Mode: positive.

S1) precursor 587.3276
{"data": [[89.060,999,"C4H9O2+"],[133.086,511,"C6H13O3+"],[87.044,375,"C4H7O2+"],[99.044,334,"C5H7O2+"],[155.070,178,"C8H11O3+"],[111.044,166,"C6H7O2+"],[69.034,156,"C4H5O+"],[177.112,86,"C8H17O4+"],[125.060,84,"C7H9O2+"],[83.049,83,"C5H7O+"],[103.039,63,"C4H7O3+"],[173.081,61,"C8H13O4+"],[131.070,60,"C6H11O3+"],[73.029,53,"C3H5O2+"]]}
Result: Ion formula C26H51O14+; adduct and structure open. Estimated probability 0.97. Retention time: 2.0 min.

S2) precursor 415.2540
{"data": [[89.060,999,"C4H9O2+"],[133.086,544,"C6H13O3+"],[177.112,114,"C8H17O4+"],[216.123,87],[99.044,72],[87.044,59,"C4H7O2+"],[90.063,42],[134.089,33],[123.117,28],[103.039,21],[159.065,19],[415.254,17,"C18H39O10+ (precursor)"],[131.070,17,"C6H11O3+"],[73.065,14]]}
Result: [M+H]+ of C18H38O10. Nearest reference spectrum Nonaethylene glycol, OCCOCCOCCOCCOCCOCCOCCOCCOCCO; the fit is partial, so an isomer is as likely. Retention time: 1.9 min.

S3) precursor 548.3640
{"data": [[89.060,999,"C4H9O2+"],[133.086,708,"C6H13O3+"],[177.112,204,"C8H17O4+"],[87.044,86,"C4H7O2+"],[503.307,65,"C22H47O12+ loss of C2H7N"],[131.070,40,"C6H11O3+"],[134.090,38],[548.364,36,"C24H54NO12+ (precursor)"],[90.063,35],[221.139,29],[504.308,21],[73.065,19],[178.116,19],[283.174,17]]}
Result: Ion C24H54NO12+, likely [M+NH4]+ of C24H50O12; structure open. Class: Organooxygen compounds. Estimated probability 0.94. Retention time: 2.0 min.
Candidates for C24H50O12 [M+NH4]+, with the chance of each: 13% CCOCCOCCOCCOCCOCCOCCOCCOCCOCCOCCOCCO (in silico) | 87% something else

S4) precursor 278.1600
{"data": [[243.123,999,"C12H19O5+ loss of H2O + NH3"],[123.081,643,"C8H11O+"],[120.081,636],[151.076,360,"C9H11O2+"],[187.097,255,"C9H15O4+ loss of C3H9NO2"],[141.091,191,"C8H13O2+"],[169.086,190,"C9H13O3+"],[244.126,153],[95.086,130,"C7H11+"],[81.070,106,"C6H9+"],[99.044,77,"C5H7O2+"],[86.097,77],[225.113,71,"C12H17O4+ loss of 2 H2O + NH3"],[225.148,69]]}
Result: Ion formula C12H24NO6+; adduct and structure open. Estimated probability 0.98. Retention time: 1.9 min.

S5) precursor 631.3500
{"data": [[89.060,999,"C4H9O2+"],[133.086,486,"C6H13O3+"],[87.044,352,"C4H7O2+"],[99.044,317,"C5H7O2+"],[155.070,168,"C8H11O3+"],[111.044,163,"C6H7O2+"],[69.034,134,"C4H5O+"],[177.112,92,"C8H17O4+"],[83.049,84,"C5H7O+"],[125.060,83,"C7H9O2+"],[173.081,58,"C8H13O4+"],[131.070,57,"C6H11O3+"],[73.029,55,"C3H5O2+"],[103.039,49,"C4H7O3+"]]}
Result: Ion formula C28H55O15+; adduct and structure open. Estimated probability 0.93. Retention time: 2.1 min.

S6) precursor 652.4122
{"data": [[89.060,999,"C4H9O2+"],[133.086,563,"C6H13O3+"],[177.112,148,"C8H17O4+"],[87.044,144,"C4H7O2+"],[131.070,37,"C6H11O3+"],[90.063,36],[134.089,34],[73.065,25,"C4H9O+"],[175.097,24,"C8H15O4+"],[303.086,21],[221.139,19,"C10H21O5+"],[117.091,17,"C6H13O2+"],[447.349,13],[151.039,12]]}
Result: Tentative: HO-PEG14-OH (C28H58O15, [M+NH4]+), OCCOCCOCCOCCOCCOCCOCCOCCOCCOCCOCCOCCOCCOCCO, or a close isomer. Retention time: 2.2 min.

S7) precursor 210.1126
{"data": [[136.076,999,"C8H10NO+ loss of C3H6O2"],[151.075,203,"C9H11O2+ loss of C2H5NO"],[193.086,181,"C11H13O3+ loss of NH3"],[133.101,113,"C10H13+ loss of CH3NO3"],[119.049,113,"C8H7O+ loss of C3H9NO2"],[123.080,103,"C8H11O+ loss of C3H5NO2"],[137.079,95],[151.112,90,"C10H15O+ loss of CHNO2"],[147.044,61,"C9H7O2+ loss of C2H9NO"],[137.096,59,"C9H13O+ loss of C2H3NO2"],[210.113,57,"C11H16NO3+ (precursor)"],[121.065,56,"C8H9O+ loss of C3H7NO2"],[109.101,55,"C8H13+"],[91.054,55,"C7H7+"]]}
Result: Ion formula C11H16NO3+; adduct and structure open. Estimated probability 1.00. Retention time: 2.2 min.

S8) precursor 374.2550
{"data": [[374.254,999,"C19H36NO6+ (precursor)"],[85.029,816,"C4H5O2+"],[89.060,425,"C4H9O2+"],[135.117,337,"C10H15+"],[133.086,182,"C6H13O3+"],[60.081,178,"C3H10N+"],[81.070,143,"C6H9+"],[93.070,134,"C7H9+"],[87.044,131,"C4H7O2+"],[111.044,98,"C6H7O2+"],[95.086,83,"C7H11+"],[149.133,82,"C11H17+"],[99.081,80,"C6H11O+"],[107.086,77,"C8H11+"]]}
Result: Level 3: CAR 12:1;O2 | C19H35NO6 | [M+H]+. Retention time: 1.9 min.

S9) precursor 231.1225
{"data": [[83.086,999,"C6H11+"],[175.097,683,"C8H15O4+ loss of C3H4O"],[111.080,508,"C7H11O+"],[231.123,474,"C11H19O5+ (precursor)"],[213.112,419,"C11H17O4+ loss of H2O"],[157.086,323,"C8H13O3+ loss of C3H6O2"],[55.055,184,"C4H7+"],[69.070,135,"C5H9+"],[99.044,132,"C5H7O2+"],[57.034,118,"C3H5O+"],[129.091,111,"C7H13O2+"],[153.018,103],[139.075,93,"C8H11O2+ loss of C3H8O3"],[121.101,83,"C9H13+"]]}
Result: Ion C11H19O5+, likely [M+H]+ of C11H18O5; structure open. Estimated probability 0.89. Retention time: 2.0 min.
Candidates for C11H18O5 [M+H]+, with the chance of each: 28% 8-(oxiran-2-ylmethoxy)-8-oxooctanoic acid, O=C(O)CCCCCCC(=O)OCC1CO1 | 72% something else

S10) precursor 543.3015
{"data": [[89.060,999,"C4H9O2+"],[133.086,496,"C6H13O3+"],[87.044,401,"C4H7O2+"],[99.044,360,"C5H7O2+"],[111.044,207,"C6H7O2+"],[155.070,201,"C8H11O3+"],[69.034,163,"C4H5O+"],[83.049,96,"C5H7O+"],[125.060,89,"C7H9O2+"],[177.112,85,"C8H17O4+"],[131.070,60,"C6H11O3+"],[173.081,58,"C8H13O4+"],[73.029,56,"C3H5O2+"],[103.039,51,"C4H7O3+"]]}
Result: Ion formula C24H47O13+; adduct and structure open. Estimated probability 0.97. Retention time: 2.0 min.

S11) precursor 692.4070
{"data": [[89.060,999,"C4H9O2+"],[133.086,552,"C6H13O3+"],[87.044,340,"C4H7O2+"],[99.044,267,"C5H7O2+"],[155.070,162,"C8H11O3+"],[111.044,144,"C6H7O2+"],[69.034,123,"C4H5O+"],[177.112,112,"C8H17O4+"],[83.049,68,"C5H7O+"],[125.060,68,"C7H9O2+"],[131.071,56,"C6H11O3+"],[173.081,53,"C8H13O4+"],[73.029,48,"C3H5O2+"],[129.055,41,"C6H9O3+"]]}
Result: Ion C30H62NO16+, likely [M+NH4]+ of C30H58O16; structure open. Estimated probability 0.97. Retention time: 2.1 min.

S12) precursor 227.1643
{"data": [[109.101,999,"C8H13+"],[127.112,399,"C8H15O+"],[151.112,348,"C10H15O+ loss of C3H8O2"],[123.080,300,"C8H11O+"],[125.096,287,"C8H13O+"],[209.154,276,"C13H21O2+ loss of H2O"],[71.049,168,"C4H7O+"],[133.101,133,"C10H13+ loss of C3H10O3"],[99.044,131,"C5H7O2+"],[191.143,131,"C13H19O+ loss of 2 H2O"],[149.133,128,"C11H17+ loss of C2H6O3"],[99.080,120,"C6H11O+"],[173.133,106,"C13H17+ loss of 3 H2O"],[107.086,105,"C8H11+"]]}
Result: Ion C13H23O3+, likely [M+H]+ of C13H22O3; structure open. Estimated probability 0.90. Retention time: 2.2 min.
Candidates for C13H22O3 [M+H]+, with the chance of each: 12% 6,6-dimethyl-2,5,10-undecanetrione, CC(=O)CCCC(C)(C)C(=O)CCC(C)=O | 88% something else

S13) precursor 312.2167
{"data": [[85.029,999,"C4H5O2+"],[312.217,412,"C17H30NO4+ (precursor)"],[60.081,143,"C3H10N+"],[109.101,87,"C8H13+"],[253.144,55,"C14H21O4+ loss of C3H9N"],[151.039,42,"C8H7O3+"],[151.112,42,"C10H15O+"],[86.032,41],[133.101,38],[81.070,37],[67.055,35],[125.096,31],[144.102,31],[123.117,30]]}
Result: Level 3: CAR 10:2 | C17H29NO4 | [M+H]+. Retention time: 2.1 min.

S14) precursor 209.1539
{"data": [[123.081,999,"C8H11O+ loss of C5H10O"],[151.112,690,"C10H15O+ loss of C3H6O"],[99.081,512,"C6H11O+"],[133.101,497,"C10H13+ loss of C3H8O2"],[71.050,427,"C4H7O+"],[99.044,408,"C5H7O2+"],[125.096,342,"C8H13O+ loss of C5H8O"],[93.070,288,"C7H9+"],[209.154,256,"C13H21O2+ (precursor)"],[149.060,234],[107.086,214,"C8H11+"],[109.101,207,"C8H13+"],[121.101,203,"C9H13+ loss of C4H8O2"],[153.091,203,"C9H13O2+ loss of C4H8"]]}
Result: Ion formula C13H21O2+; adduct and structure open. Estimated probability 1.00. Retention time: 2.1 min.

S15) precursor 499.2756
{"data": [[89.060,999,"C4H9O2+"],[133.086,482,"C6H13O3+"],[87.044,435,"C4H7O2+"],[99.044,366,"C5H7O2+"],[111.044,246,"C6H7O2+"],[155.070,209,"C8H11O3+"],[69.034,179,"C4H5O+"],[83.049,114,"C5H7O+"],[106.065,94],[137.060,84,"C8H9O2+"],[125.060,83,"C7H9O2+"],[177.112,82,"C8H17O4+"],[160.043,72],[73.029,69,"C3H5O2+"]]}
Result: Ion C22H43O12+, likely [M+H]+ of C22H42O12; structure open. Estimated probability 0.92. Retention time: 1.9 min.
Candidates for C22H42O12 [M+H]+, with the chance of each: 43% OCCOCCOCCOCCOC1COC2C(OCCOCCOCCOCCO)COC12 | 11% O=C(CCCCC(=O)OCCOCCOCCOCCO)OCCOCCOCCOCCO | 46% something else

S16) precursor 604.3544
{"data": [[89.060,999,"C4H9O2+"],[133.086,542,"C6H13O3+"],[87.044,341,"C4H7O2+"],[99.044,311,"C5H7O2+"],[155.070,189,"C8H11O3+"],[111.044,168,"C6H7O2+"],[69.034,123,"C4H5O+"],[177.112,114,"C8H17O4+"],[125.060,73,"C7H9O2+"],[83.049,69,"C5H7O+"],[173.081,65,"C8H13O4+"],[131.070,53,"C6H11O3+"],[73.029,49,"C3H5O2+"],[587.328,41,"C26H51O14+ loss of NH3"]]}
Result: Ion C26H54NO14+, likely [M+NH4]+ of C26H50O14; structure open. Estimated probability 0.96. Retention time: 2.0 min.

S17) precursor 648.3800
{"data": [[89.060,999,"C4H9O2+"],[133.086,554,"C6H13O3+"],[99.044,269,"C5H7O2+"],[87.044,257,"C4H7O2+"],[111.044,150,"C6H7O2+"],[155.070,148,"C8H11O3+"],[177.112,121,"C8H17O4+"],[69.034,96,"C4H5O+"],[83.049,68,"C5H7O+"],[173.081,64,"C8H13O4+"],[129.055,63,"C6H9O3+"],[73.029,58,"C3H5O2+"],[125.060,47,"C7H9O2+"],[131.070,47,"C6H11O3+"]]}
Result: Ion C28H58NO15+, likely [M+NH4]+ of C28H54O15; structure open. Estimated probability 0.96. Retention time: 2.1 min.
Candidates for C28H54O15 [M+NH4]+, with the chance of each: 14% OCCOCCOCCOCCOCCOCCOC1COC2C(OCCOCCOCCOCCOCCO)COC12 (in silico) | 86% something else

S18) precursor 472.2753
{"data": [[89.060,999,"C4H9O2+"],[133.086,514,"C6H13O3+"],[87.044,426,"C4H7O2+"],[99.044,397,"C5H7O2+"],[455.249,319,"C20H39O11+ loss of NH3"],[111.044,280,"C6H7O2+"],[155.070,240,"C8H11O3+"],[69.034,173,"C4H5O+"],[83.049,105,"C5H7O+"],[125.060,95,"C7H9O2+"],[177.112,87,"C8H17O4+"],[131.070,86,"C6H11O3+"],[456.253,83],[305.159,73]]}
Result: Ion C20H42NO11+, likely [M+NH4]+ of C20H38O11; structure open. Estimated probability 0.97. Retention time: 1.9 min.
Candidates for C20H38O11 [M+NH4]+, with the chance of each: 12% OCCOCCOCCOCCOC1COC2C(OCCOCCOCCO)COC12 (in silico) | 3% OCCOCCOCCOCCOC=COC=COCCOCCOCCOCCO (in silico) | 85% something else

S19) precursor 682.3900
{"data": [[89.060,999,"C4H9O2+"],[133.086,647,"C6H13O3+"],[177.112,180,"C8H17O4+"],[87.044,89,"C4H7O2+"],[503.306,78,"C22H47O12+"],[90.063,37],[131.070,31],[134.089,30],[221.139,27],[107.070,19],[175.097,19],[283.175,19],[447.347,18],[504.310,18]]}
Result: Ion C28H60NO17+, likely [M+NH4]+ of C28H56O17; structure open. Estimated probability 0.94. Retention time: 1.9 min.
Candidates for C28H56O17 [M+NH4]+, with the chance of each: 16% OCCOCCOCCOCCOCCOCCOCCOCCOCCOCCOCCOC1OC(CO)C(O)C(O)C1O (in silico) | 84% something else

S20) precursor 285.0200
{"data": [[156.012,999,"C6H6NO2S+"],[108.044,310,"C6H6NO+"],[285.021,156,"C10H10ClN4O2S+ (precursor)"],[92.050,141,"C6H6N+"],[157.015,68],[130.017,34,"C4H5ClN3+"],[68.050,31],[85.029,23],[110.060,20,"C6H8NO+"],[109.048,18],[141.091,12],[65.039,10]]}
Result: [M+H]+, C10H9ClN4O2S, c1(S(=O)(=O)Nc2ccc(Cl)nn2)ccc(N)cc1, Sulfachloropyridazine [level 2] Could also be Sulfaclozine (Nc1ccc(S(=O)(=O)Nc2cncc(Cl)n2)cc1). Retention time: 2.1 min.

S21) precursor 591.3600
{"data": [[89.060,999,"C4H9O2+ from *CCOCCO"],[133.086,501,"C6H13O3+ from *CCOCCOCCO"],[87.044,143,"C4H7O2+"],[177.112,110,"C8H17O4+ from *CCOCCOCCOCCO"],[103.039,104],[131.070,37,"C6H11O3+"],[90.063,36],[134.089,32],[73.065,20],[117.091,16,"C6H13O2+"],[175.097,16,"C8H15O4+"],[447.347,13],[221.138,13,"C10H21O5+ from *CCOCCOCCOCCOCCO"],[147.066,10]]}
Result: [M+H]+ of HO-PEG13-OH (C26H54O14); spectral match. OCCOCCOCCOCCOCCOCCOCCOCCOCCOCCOCCOCCOCCO. Retention time: 2.1 min.

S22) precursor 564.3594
{"data": [[89.060,999,"C4H9O2+ from *CCOCCO"],[133.086,561,"C6H13O3+ from *CCOCCOCCO"],[177.112,140,"C8H17O4+ from *CCOCCOCCOCCO"],[87.044,107,"C4H7O2+"],[134.089,34],[90.063,34],[131.070,30,"C6H11O3+"],[221.139,22,"C10H21O5+ from *CCOCCOCCOCCOCCO"],[175.097,18,"C8H15O4+"],[73.065,18,"C4H9O+"],[547.333,18,"C24H51O13+ loss of NH3"],[117.091,14,"C6H13O2+"],[178.115,12]]}
Result: C24H50O13, seen as [M+NH4]+. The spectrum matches dodecaethylene glycol, OCCOCCOCCOCCOCCOCCOCCOCCOCCOCCOCCOCCO (MSI level 2). Retention time: 2.0 min.

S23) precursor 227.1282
{"data": [[109.101,999,"C8H13+"],[227.128,907,"C12H19O4+ (precursor)"],[125.096,709,"C8H13O+"],[151.112,435,"C10H15O+ loss of C2H4O3"],[127.112,410,"C8H15O+"],[209.154,396],[123.080,377,"C8H11O+"],[97.101,339,"C7H13+"],[189.112,218,"C9H17O4+ loss of C3H2"],[107.086,210,"C8H11+"],[71.049,205,"C4H7O+"],[191.143,181],[99.044,171,"C5H7O2+"],[133.101,159,"C10H13+ loss of C2H6O4"]]}
Result: Ion formula C12H19O4+; adduct and structure open. Possibly formed in the source. Estimated probability 1.00. Retention time: 2.2 min.

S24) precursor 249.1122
{"data": [[249.112,999,"C14H17O4+ (precursor)"],[159.081,225,"C11H11O+ loss of C3H6O3"],[187.076,191,"C12H11O2+ loss of C2H6O2"],[131.086,116,"C10H11+"],[204.078,104,"C12H12O3+•"],[189.091,101,"C12H13O2+ loss of C2H4O2"],[231.102,71,"C14H15O3+ loss of H2O"],[161.096,70,"C11H13O+ loss of C3H4O3"],[129.070,70,"C10H9+"],[83.086,63,"C6H11+"],[213.112,57],[175.097,54],[171.081,52,"C12H11O+ loss of C2H6O3"],[157.065,47,"C11H9O+ loss of C3H8O3"]]}
Result: Ion formula C14H17O4+; adduct and structure open. Estimated probability 1.00. Retention time: 2.0 min.

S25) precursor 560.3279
{"data": [[89.060,999,"C4H9O2+"],[133.086,564,"C6H13O3+"],[99.044,366,"C5H7O2+"],[87.044,349,"C4H7O2+"],[111.044,212,"C6H7O2+"],[155.070,203,"C8H11O3+"],[69.034,147,"C4H5O+"],[177.112,111,"C8H17O4+"],[125.060,90,"C7H9O2+"],[83.049,81,"C5H7O+"],[543.302,78,"C24H47O13+ loss of NH3"],[173.081,58,"C8H13O4+"],[73.029,54,"C3H5O2+"],[261.133,53,"C12H21O6+"]]}
Result: Ion C24H50NO13+, likely [M+NH4]+ of C24H46O13; structure open. Estimated probability 0.98. Retention time: 2.0 min.

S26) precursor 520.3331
{"data": [[89.060,999,"C4H9O2+ from *CCOCCO"],[133.086,556,"C6H13O3+ from *CCOCCOCCO"],[177.112,148,"C8H17O4+ from *CCOCCOCCOCCO"],[87.044,84,"C4H7O2+"],[90.063,40],[134.089,39],[503.307,38,"C22H47O12+ loss of NH3"],[131.070,30,"C6H11O3+"],[221.139,22,"C10H21O5+ from *CCOCCOCCOCCOCCO"],[73.065,15,"C4H9O+"],[175.097,14,"C8H15O4+"],[504.309,12],[178.116,12]]}
Result: C22H46O12, seen as [M+NH4]+. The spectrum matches undecaethylene glycol, OCCOCCOCCOCCOCCOCCOCCOCCOCCOCCOCCO (MSI level 2). Retention time: 2.0 min.

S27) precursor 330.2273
{"data": [[85.029,999,"C4H5O2+"],[330.228,719,"C17H32NO5+ (precursor)"],[109.101,200,"C8H13+"],[60.081,154,"C3H10N+"],[151.112,97,"C10H15O+"],[133.101,94,"C10H13+"],[253.144,73,"C14H21O4+ loss of C3H11NO"],[107.086,50,"C8H11+"],[67.055,49,"C5H7+"],[81.070,45,"C6H9+"],[86.032,45],[123.117,45,"C9H15+"],[311.091,40],[144.102,39]]}
Result: Lipid: CAR 10:1;O (C17H31NO5, [M+H]+). The places of the oxygens and of any double bond are not determined. Retention time: 2.0 min.

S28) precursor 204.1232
{"data": [[123.080,999,"C8H11O+ loss of CH7NO3"],[187.097,827,"C9H15O4+ loss of NH3"],[141.091,387,"C8H13O2+ loss of CH5NO2"],[169.086,375,"C9H13O3+ loss of H2O + NH3"],[151.075,302,"C9H11O2+ loss of 2 H2O + NH3"],[81.070,193,"C6H9+"],[95.086,185,"C7H11+"],[188.100,100],[124.084,99],[79.054,73,"C6H7+"],[105.070,67,"C8H9+ loss of CH9NO4"],[170.089,45],[114.037,43],[160.043,42]]}
Result: Ion formula C9H18NO4+; adduct and structure open. Estimated probability 1.00. Retention time: 1.9 min.

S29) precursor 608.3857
{"data": [[89.060,999,"C4H9O2+"],[133.086,569,"C6H13O3+"],[177.112,138,"C8H17O4+"],[87.044,126,"C4H7O2+"],[90.063,37],[131.070,36],[134.089,35],[221.139,22,"C10H21O5+"],[175.097,22],[73.065,21,"C4H9O+"],[117.091,14,"C6H13O2+"],[178.116,12],[591.360,12],[447.348,11]]}
Result: Formula C26H54O14, ion [M+NH4]+. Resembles HO-PEG13-OH (O(CCOCCOCCO)CCOCCOCCOCCOCCOCCOCCOCCOCCOCCO) but not peak for peak; possibly an isomer. Retention time: 2.1 min.

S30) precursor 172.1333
{"data": [[154.123,999,"C9H16NO+ loss of H2O"],[109.101,398,"C8H13+ loss of CH5NO2"],[172.133,365,"C9H18NO2+ (precursor)"],[56.050,305,"C3H6N+"],[69.070,149,"C5H9+"],[67.055,133,"C5H7+"],[155.126,111],[137.096,109,"C9H13O+ loss of H2O + NH3"],[95.086,94,"C7H11+ loss of C2H7NO2"],[119.086,91,"C9H11+ loss of 2 H2O + NH3"],[136.112,63,"C9H14N+ loss of 2 H2O"],[91.054,59,"C7H7+ loss of C2H11NO2"],[93.070,57,"C7H9+ loss of C2H9NO2"],[111.117,51,"C8H15+ loss of CH3NO2"]]}
Result: Ion formula C9H18NO2+; adduct and structure open. Estimated probability 1.00. Retention time: 2.0 min.

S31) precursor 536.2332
{"data": [[87.044,999,"C4H7O2+"],[213.112,729,"C11H17O4+"],[127.039,682,"C6H7O3+"],[103.039,480,"C4H7O3+"],[85.029,436,"C4H5O2+"],[145.050,384,"C6H9O4+"],[89.060,360,"C4H9O2+"],[167.070,318,"C9H11O3+"],[163.060,289,"C6H11O5+"],[195.102,197,"C11H15O3+"],[133.086,195,"C6H13O3+"],[113.060,194,"C6H9O2+"],[163.076,179,"C10H11O2+"],[99.044,117,"C5H7O2+"]]}
Result: Ion C23H38NO13+, likely [M+NH4]+ of C23H34O13; structure open. Estimated probability 0.85. Retention time: 1.9 min.

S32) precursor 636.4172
{"data": [[89.060,999,"C4H9O2+"],[133.086,630,"C6H13O3+"],[177.112,170,"C8H17O4+"],[87.044,131,"C4H7O2+"],[131.070,47,"C6H11O3+"],[134.089,39],[221.139,34],[90.063,31],[160.043,26],[175.097,21],[591.359,20],[447.347,19],[636.416,19,"C28H62NO14+ (precursor)"],[117.091,18]]}
Result: Ion C28H62NO14+, likely [M+NH4]+ of C28H58O14; structure open. Class: Organooxygen compounds. Estimated probability 0.94. Retention time: 2.1 min.
Candidates for C28H58O14 [M+NH4]+, with the chance of each: 19% CCOCCOCCOCCOCCOCCOCCOCCOCCOCCOCCOCCOCCOCCO | 13% OCCOCCOCCOCCOCCOCCOCCCCOCCOCCOCCOCCOCCOCCO (in silico) | 68% something else

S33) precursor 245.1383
{"data": [[125.096,999,"C8H13O+"],[97.101,861,"C7H13+"],[189.112,731,"C9H17O4+ loss of C3H4O"],[245.138,625,"C12H21O5+ (precursor)"],[227.128,352,"C12H19O4+ loss of H2O"],[171.102,241,"C9H15O3+ loss of C3H6O2"],[83.086,235,"C6H11+"],[107.086,206,"C8H11+"],[55.055,187,"C4H7+"],[57.034,152,"C3H5O+"],[67.055,136,"C5H7+"],[135.080,91,"C9H11O+"],[126.100,89],[81.070,74,"C6H9+"]]}
Result: Ion formula C12H21O5+; adduct and structure open. Estimated probability 1.00. Retention time: 2.2 min.

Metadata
Organism or sample type: Homo sapiens
Acquired on: Q Exactive
Study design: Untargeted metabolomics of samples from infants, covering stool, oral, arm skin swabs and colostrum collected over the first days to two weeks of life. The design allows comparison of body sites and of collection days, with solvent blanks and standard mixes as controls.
Run details: time: day 5; material: feces; extract: ethanol-water (9:1); method: C18 reverse phase, positive ESI, Q Exactive
